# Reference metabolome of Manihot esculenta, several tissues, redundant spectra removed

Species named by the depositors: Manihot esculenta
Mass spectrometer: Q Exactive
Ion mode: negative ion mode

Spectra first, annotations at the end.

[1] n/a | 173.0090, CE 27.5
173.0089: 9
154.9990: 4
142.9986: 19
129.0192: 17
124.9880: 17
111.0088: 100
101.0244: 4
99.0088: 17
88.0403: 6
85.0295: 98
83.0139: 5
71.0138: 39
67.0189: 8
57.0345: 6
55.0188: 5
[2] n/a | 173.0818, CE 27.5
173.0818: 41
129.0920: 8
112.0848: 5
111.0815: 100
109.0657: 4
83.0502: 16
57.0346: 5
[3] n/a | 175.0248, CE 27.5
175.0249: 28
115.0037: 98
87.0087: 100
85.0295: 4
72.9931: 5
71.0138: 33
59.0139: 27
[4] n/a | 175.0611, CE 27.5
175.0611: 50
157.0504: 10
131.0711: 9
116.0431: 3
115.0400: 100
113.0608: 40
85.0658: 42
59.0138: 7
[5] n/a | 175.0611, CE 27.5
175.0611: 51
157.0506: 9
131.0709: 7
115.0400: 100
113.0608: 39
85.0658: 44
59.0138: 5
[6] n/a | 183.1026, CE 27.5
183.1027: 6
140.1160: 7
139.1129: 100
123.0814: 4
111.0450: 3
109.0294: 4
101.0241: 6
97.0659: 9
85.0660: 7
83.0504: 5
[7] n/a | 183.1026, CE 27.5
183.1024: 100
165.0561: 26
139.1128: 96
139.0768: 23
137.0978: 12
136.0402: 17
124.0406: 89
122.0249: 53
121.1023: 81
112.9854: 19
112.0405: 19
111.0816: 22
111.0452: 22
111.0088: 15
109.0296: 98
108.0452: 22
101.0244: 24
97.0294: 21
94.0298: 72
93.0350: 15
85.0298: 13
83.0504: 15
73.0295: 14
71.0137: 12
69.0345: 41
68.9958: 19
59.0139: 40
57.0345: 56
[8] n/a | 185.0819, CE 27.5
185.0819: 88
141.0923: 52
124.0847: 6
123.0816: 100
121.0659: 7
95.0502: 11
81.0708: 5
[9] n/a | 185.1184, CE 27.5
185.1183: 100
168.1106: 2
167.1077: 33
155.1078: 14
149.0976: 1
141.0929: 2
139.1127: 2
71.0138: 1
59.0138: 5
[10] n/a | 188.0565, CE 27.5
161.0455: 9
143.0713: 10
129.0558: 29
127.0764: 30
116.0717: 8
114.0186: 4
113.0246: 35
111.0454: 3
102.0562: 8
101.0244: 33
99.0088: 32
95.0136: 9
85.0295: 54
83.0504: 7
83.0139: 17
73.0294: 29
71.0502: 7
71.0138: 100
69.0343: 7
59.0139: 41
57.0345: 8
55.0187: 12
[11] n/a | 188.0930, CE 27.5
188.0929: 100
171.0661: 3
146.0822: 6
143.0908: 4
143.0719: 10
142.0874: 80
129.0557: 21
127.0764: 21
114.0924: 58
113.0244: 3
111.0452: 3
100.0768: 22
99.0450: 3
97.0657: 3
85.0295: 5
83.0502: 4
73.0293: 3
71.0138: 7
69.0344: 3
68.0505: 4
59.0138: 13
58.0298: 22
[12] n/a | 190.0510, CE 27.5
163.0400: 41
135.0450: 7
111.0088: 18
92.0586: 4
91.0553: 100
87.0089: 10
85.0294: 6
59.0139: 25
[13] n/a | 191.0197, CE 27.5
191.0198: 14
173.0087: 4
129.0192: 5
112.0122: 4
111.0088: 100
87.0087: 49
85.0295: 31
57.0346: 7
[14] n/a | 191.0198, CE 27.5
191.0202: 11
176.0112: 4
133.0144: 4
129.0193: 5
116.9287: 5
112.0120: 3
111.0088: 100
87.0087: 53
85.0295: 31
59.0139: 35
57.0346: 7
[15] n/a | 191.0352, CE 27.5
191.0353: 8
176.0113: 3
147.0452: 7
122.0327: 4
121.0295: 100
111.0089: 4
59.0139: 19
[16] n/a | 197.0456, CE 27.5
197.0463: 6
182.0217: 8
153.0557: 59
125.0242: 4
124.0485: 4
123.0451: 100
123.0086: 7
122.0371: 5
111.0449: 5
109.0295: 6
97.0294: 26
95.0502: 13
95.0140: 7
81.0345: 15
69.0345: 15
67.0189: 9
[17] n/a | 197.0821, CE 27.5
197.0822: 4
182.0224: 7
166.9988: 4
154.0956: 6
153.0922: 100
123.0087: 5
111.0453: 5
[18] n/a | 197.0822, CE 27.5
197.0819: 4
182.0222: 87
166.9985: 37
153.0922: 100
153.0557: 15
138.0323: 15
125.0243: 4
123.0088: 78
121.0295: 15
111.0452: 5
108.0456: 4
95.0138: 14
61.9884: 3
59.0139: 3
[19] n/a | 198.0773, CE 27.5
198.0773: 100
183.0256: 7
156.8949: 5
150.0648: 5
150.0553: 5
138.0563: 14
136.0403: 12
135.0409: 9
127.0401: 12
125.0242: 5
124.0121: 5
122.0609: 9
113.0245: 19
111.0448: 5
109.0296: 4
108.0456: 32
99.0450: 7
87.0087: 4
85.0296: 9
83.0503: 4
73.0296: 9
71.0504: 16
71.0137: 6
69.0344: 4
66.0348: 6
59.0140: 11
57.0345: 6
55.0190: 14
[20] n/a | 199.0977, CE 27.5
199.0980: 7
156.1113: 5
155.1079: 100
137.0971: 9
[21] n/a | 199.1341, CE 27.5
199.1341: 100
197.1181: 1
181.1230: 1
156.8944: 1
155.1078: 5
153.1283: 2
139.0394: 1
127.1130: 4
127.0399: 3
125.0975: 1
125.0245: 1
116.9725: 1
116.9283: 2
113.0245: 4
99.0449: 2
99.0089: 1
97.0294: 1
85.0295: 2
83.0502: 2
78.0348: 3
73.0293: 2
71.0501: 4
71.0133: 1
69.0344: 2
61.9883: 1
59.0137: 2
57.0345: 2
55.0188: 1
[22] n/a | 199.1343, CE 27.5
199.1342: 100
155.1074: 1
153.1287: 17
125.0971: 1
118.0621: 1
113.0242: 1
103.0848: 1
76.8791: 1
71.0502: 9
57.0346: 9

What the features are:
1 (173.0090): Composition C6H5O6-; not identified further.
2 (173.0818): Level 2: Suberic acid | C8H14O4 | [M-H]- | O=C(O)CCCCCCC(=O)O In shorthand, FA 8:1;O2. Belongs to Lipids and lipid-like molecules / Fatty Acyls.
3 (175.0248): Putatively Ascorbic acid (C6H8O6, [M-H]-): O=C1OC(C(O)CO)C(O)=C1O Ambiguous: OCC(O)c1oc(O)c(O)c1O fits too. Compound class: Organoheterocyclic compounds > Dihydrofurans.
4 (175.0611): C7H12O5, seen as [M-H]-. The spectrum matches 2-Isopropylmalic acid, CC(C)C(O)(CC(=O)O)C(=O)O (MSI level 2). Compound class: Lipids and lipid-like molecules / Fatty Acyls.
5 (175.0611): Level 2: 2-Isopropylmalic acid | C7H12O5 | [M-H]- | CC(C)C(O)(CC(=O)O)C(=O)O Stereochemistry is not determined. (Lipids and lipid-like molecules / Fatty Acyls)
6 (183.1026): Composition C10H15O3-; not identified further.
7 (183.1026): Composition C10H15O3-; not identified further.
8 (185.0819): C9H13O4-; most likely C9H14O4 as [M-H]-. No structure assigned.
9 (185.1184): Composition C10H17O3-; not identified further.
10 (188.0565): C7H10NO5-; most likely C7H11NO5 as [M-H]-. No structure assigned. Class: Organooxygen compounds. (p = 0.96).
Possible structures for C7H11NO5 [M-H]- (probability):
  0.21 3,4,5-trihydroxy-6-(hydroxymethyl)oxane-2-carbonitrile, N#CC1OC(CO)C(O)C(O)C1O
  0.05 2-(hydroxymethyl)-6-isocyanooxane-3,4,5-triol, [C-]#[N+]C1OC(CO)C(O)C(O)C1O
  0.04 OCC1OC2OC=NC2C(O)C1O
  0.70 not listed
11 (188.0930): Composition C8H14NO4-; not identified further.
12 (190.0510): Composition C10H8NO3-; not identified further.
13 (191.0197): Peaks explained: 111.0088 C5H3O3-, 87.0087 C3H3O3-, 85.0295 C4H5O2-. Neutral formula C6H8O7 ([M-H]-); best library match Citric acid, SMILES OC(CC(=O)O)(CC(=O)O)C(=O)O. Stereochemistry is not determined. Compound class: Organic acids and derivatives > Carboxylic acids and derivatives.
14 (191.0198): Marker ions: 59.0139 acetate or sugar cross-ring ion. [M-H]-, C6H8O7, O=C(O)CC(O)(CC(=O)O)C(=O)O, Citric acid [level 2]. Belongs to Organic acids and derivatives / Carboxylic acids and derivatives.
15 (191.0352): Assigned ions: 147.0452 C9H7O2-, 121.0295 C7H5O2-, 59.0139 C2H3O2-. C10H7O4-; most likely C10H8O4 as [M-H]-. No structure assigned. (p = 0.96)
16 (197.0456): C9H9O5-; most likely C9H10O5 as [M-H]-. No structure assigned.
17 (197.0821): C10H13O4-; most likely C10H14O4 as [M-H]-. No structure assigned.
18 (197.0822): C10H13O4-; most likely C10H14O4 as [M-H]-. No structure assigned.
19 (198.0773): Composition C9H12NO4-; not identified further.
20 (199.0977): Main product ions: 155.1079 C9H15O2-, 137.0971 C9H13O-. C10H15O4-; most likely C10H16O4 as [M-H]-. No structure assigned. (p = 1.00).
Possible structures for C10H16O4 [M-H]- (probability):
  0.11 2,7-dimethyloct-4-enedioic acid, CC(CC=CCC(C)C(=O)O)C(=O)O
  0.07 2,6R-Dimethyl-2E-octen-1,8-dioic acid, CC(=CCCC(C)CC(=O)O)C(=O)O
  0.82 not listed
21 (199.1341): Main product ions: 155.1078 C9H15O2-, 113.0245 C5H5O3-. Composition C11H19O3-; not identified further. (p = 1.00)
22 (199.1343): Assigned ions: 153.1287 C10H17O-, 125.0971 C8H13O-, 71.0502 C4H7O-, 57.0346 C3H5O-. Composition C11H19O3-; not identified further. (p = 1.00)
